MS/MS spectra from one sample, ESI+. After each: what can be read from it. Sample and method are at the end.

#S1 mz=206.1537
* 100.112 = 65 (C6H14N+)
* 107.049 = 100 (C7H7O+ loss of C6H13N)
* 116.053 = 3
* 206.154 = 43 (C13H20NO+ precursor)
Result: Likely formula C13H19NO ([M+H]+, ion C13H20NO+). Class: Phenols. (p = 0.98). Retention 819 s.
Ranked candidates for C13H19NO [M+H]+: 0.46 2-[(cyclohexylamino)methyl]phenol, Oc1ccccc1CNC1CCCCC1; 0.54 other

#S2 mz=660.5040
* 60.045 = 8 (C2H6NO+)
* 70.066 = 3
* 81.070 = 5 (C6H9+)
* 83.086 = 4
* 83.961 = 3
* 95.086 = 6 (C7H11+)
* 109.102 = 5 (C8H13+)
* 200.201 = 25 (C12H26NO+)
* 257.013 = 3
* 266.284 = 20 (C18H36N+)
* 284.295 = 36 (C18H38NO+)
* 302.305 = 3
* 311.846 = 3
* 448.451 = 7 (C30H58NO+)
* 449.479 = 3
* 466.424 = 5
* 466.462 = 100 (C30H60NO2+)
* 484.472 = 41 (C30H62NO3+)
* 503.904 = 3
* 509.388 = 3
* 558.196 = 4
* 642.493 = 5
Result: Likely formula C36H69NO9 ([M+H]+, ion C36H70NO9+). Class: Sphingolipids. (p = 0.98). Retention 830 s.
Ranked candidates for C36H69NO9 [M+H]+: 0.20 CCCCCCCCCCCCCCCC(O)C(COC1OC(C(=O)O)C(O)C(O)C1O)NC(=O)CCCCCCCCCCC (in silico); 0.80 other

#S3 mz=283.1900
* 57.071 = 44 (C4H9+)
* 71.086 = 57 (C5H11+)
* 81.071 = 47 (C6H9+)
* 84.960 = 48
* 93.070 = 48 (C7H9+)
* 95.086 = 61 (C7H11+)
* 107.086 = 62 (C8H11+)
* 109.102 = 99 (C8H13+)
* 121.101 = 71 (C9H13+)
* 123.117 = 63 (C9H15+)
* 125.096 = 36 (C8H13O+)
* 135.080 = 30 (C9H11O+)
* 135.117 = 31 (C10H15+)
* 147.117 = 31 (C11H15+)
* 163.148 = 37 (C12H19+)
* 205.158 = 31 (C14H21O+ loss of C2H6O3)
* 209.154 = 48 (C13H21O2+ loss of C3H6O2)
* 233.154 = 35 (C15H21O2+ loss of CH6O2)
* 251.164 = 39 (C15H23O3+ loss of CH4O)
* 251.201 = 35
* 265.180 = 49 (C16H25O3+ loss of H2O)
* 283.190 = 100 (C16H27O4+ precursor)
Result: The ion is C16H27O4+. (p = 0.96). Retention 858 s.

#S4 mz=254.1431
* 119.086 = 2
* 180.101 = 3
* 198.081 = 100 (C7H12N5S+ (piece *Nc1nc(NC2CC2)nc(SC)n1))
* 222.076 = 4
* 222.113 = 3
* 254.143 = 99 (C11H20N5S+ precursor)
Result: Irgarol, CSc1nc(NC2CC2)nc(NC(C)(C)C)n1; C11H19N5S, [M+H]+. No standard was run. Class: Triazines. (p = 0.93). Retention 874 s.
Ranked candidates for C11H19N5S [M+H]+: 0.93 Irgarol, CSc1nc(NC2CC2)nc(NC(C)(C)C)n1; 0.07 other

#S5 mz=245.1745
* 69.071 = 17 (C5H9+)
* 72.081 = 18
* 81.070 = 21 (C6H9+)
* 83.086 = 26 (C6H11+)
* 93.070 = 19 (C7H9+)
* 95.086 = 21 (C7H11+)
* 97.065 = 20 (C6H9O+)
* 107.086 = 18 (C8H11+)
* 121.101 = 29 (C9H13+)
* 135.117 = 46 (C10H15+)
* 149.132 = 58 (C11H17+ loss of C2H8O4)
* 153.127 = 32 (C10H17O+ loss of C3H8O3)
* 157.101 = 22 (C12H13+ loss of CH12O4)
* 159.117 = 18 (C12H15+ loss of CH10O4)
* 163.112 = 20 (C11H15O+ loss of C2H10O3)
* 167.143 = 38 (C11H19O+ loss of C2H6O3)
* 177.127 = 19 (C12H17O+ loss of CH8O3)
* 185.096 = 18
* 199.112 = 17
* 203.106 = 19
* 231.159 = 64 (C12H23O4+ loss of CH2)
* 245.175 = 100 (C13H25O4+ precursor)
Result: Likely formula C13H24O4 ([M+H]+, ion C13H25O4+). (p = 0.94). Retention 900 s.
Ranked candidates for C13H24O4 [M+H]+: 0.20 Brassylic acid, O=C(O)CCCCCCCCCCCC(=O)O; 0.16 12-methoxy-12-oxododecanoic acid, COC(=O)CCCCCCCCCCC(=O)O; 0.64 other

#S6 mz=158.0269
* 53.039 = 6 (C4H5+)
* 77.039 = 9 (C6H5+ loss of H3NO2S)
* 81.034 = 3
* 95.050 = 100 (C6H7O+ loss of HNOS)
* 97.008 = 9
* 105.045 = 29
* 106.992 = 15
* 125.003 = 38
* 141.000 = 76 (C6H5O2S+ loss of NH3)
Result: The ion is C6H8NO2S+. Class: Benzene and substituted derivatives. (p = 1.00). Retention 917 s.

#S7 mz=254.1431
* 83.061 = 4 (C4H7N2+)
* 144.065 = 3
* 155.958 = 4
* 194.082 = 5
* 198.081 = 74 (C7H12N5S+ (piece *Nc1nc(NC2CC2)nc(SC)n1))
* 222.076 = 6
* 236.071 = 10
* 254.143 = 100 (C11H20N5S+ precursor)
Result: Irgarol, CSc1nc(NC2CC2)nc(NC(C)(C)C)n1; C11H19N5S, [M+H]+. No standard was run. Class: Triazines. (p = 0.93). Retention 923 s.
Ranked candidates for C11H19N5S [M+H]+: 0.93 Irgarol, CSc1nc(NC2CC2)nc(NC(C)(C)C)n1; 0.07 other

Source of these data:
Source given for the study: environmental samples
Study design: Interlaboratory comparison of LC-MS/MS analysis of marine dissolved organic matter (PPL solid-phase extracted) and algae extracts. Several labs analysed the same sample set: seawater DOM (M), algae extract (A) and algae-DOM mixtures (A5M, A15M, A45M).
Extract: PPL solid-phase extraction
Material: algae extract 15% in marine DOM
Method: laboratory 8
Data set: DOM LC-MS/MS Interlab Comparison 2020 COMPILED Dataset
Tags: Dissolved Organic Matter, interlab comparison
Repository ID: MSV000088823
